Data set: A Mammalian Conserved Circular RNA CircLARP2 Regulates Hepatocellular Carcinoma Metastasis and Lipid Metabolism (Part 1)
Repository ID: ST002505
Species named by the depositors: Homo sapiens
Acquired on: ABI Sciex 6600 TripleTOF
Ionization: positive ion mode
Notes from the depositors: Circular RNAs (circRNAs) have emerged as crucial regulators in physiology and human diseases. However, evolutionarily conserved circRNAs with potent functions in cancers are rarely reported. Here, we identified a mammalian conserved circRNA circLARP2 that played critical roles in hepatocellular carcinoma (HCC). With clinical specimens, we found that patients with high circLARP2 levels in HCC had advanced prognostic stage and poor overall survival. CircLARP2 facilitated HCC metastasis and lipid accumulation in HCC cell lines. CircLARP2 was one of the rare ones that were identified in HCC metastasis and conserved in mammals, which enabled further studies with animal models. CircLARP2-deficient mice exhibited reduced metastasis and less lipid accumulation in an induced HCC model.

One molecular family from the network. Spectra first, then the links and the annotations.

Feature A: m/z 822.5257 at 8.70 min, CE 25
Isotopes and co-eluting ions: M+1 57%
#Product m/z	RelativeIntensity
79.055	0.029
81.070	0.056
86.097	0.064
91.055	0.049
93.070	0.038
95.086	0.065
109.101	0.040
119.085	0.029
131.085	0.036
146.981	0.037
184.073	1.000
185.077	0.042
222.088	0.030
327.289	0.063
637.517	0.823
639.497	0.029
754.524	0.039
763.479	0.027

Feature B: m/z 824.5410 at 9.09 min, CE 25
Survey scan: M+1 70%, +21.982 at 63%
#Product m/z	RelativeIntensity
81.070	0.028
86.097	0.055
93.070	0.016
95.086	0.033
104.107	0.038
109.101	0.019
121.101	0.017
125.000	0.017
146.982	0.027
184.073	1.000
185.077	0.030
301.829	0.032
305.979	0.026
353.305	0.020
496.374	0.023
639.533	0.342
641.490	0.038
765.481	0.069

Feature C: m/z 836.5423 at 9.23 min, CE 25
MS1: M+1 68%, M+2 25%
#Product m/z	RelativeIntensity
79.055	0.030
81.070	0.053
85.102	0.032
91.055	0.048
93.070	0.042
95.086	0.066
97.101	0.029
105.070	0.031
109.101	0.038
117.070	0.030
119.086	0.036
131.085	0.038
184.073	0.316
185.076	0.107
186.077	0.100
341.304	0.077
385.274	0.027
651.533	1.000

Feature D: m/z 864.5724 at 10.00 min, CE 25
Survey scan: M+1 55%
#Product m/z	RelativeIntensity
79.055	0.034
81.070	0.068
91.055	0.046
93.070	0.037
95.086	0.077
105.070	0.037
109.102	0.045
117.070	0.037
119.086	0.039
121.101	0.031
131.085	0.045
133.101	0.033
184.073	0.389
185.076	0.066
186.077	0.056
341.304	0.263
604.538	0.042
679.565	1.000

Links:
C - A: 14.017 (+CH2)
B - A: 2.015 (+H2)
D - A: 42.047 (+C3H6)

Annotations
A: Ion C45H77NO10P+, likely [M+H]+ of C45H76NO10P; structure open. Likely class: Glycerophospholipids.
C: phosphatidylserine; PS 40:6; C46H78NO10P; [M+H]+. Sum composition; the individual chains are not resolved.
B: Fragments: 184.073 C5H15NO4P+, 86.097 C5H12N+. Ion C45H79NO10P+, likely [M+H]+ of C45H78NO10P; structure open. Likely class: Glycerophospholipids. Estimated probability 0.94.
D: PS 42:6, C48H82NO10P, [M+H]+; phosphatidylserine by its class-specific fragments. Only the total of carbons and double bonds is known.
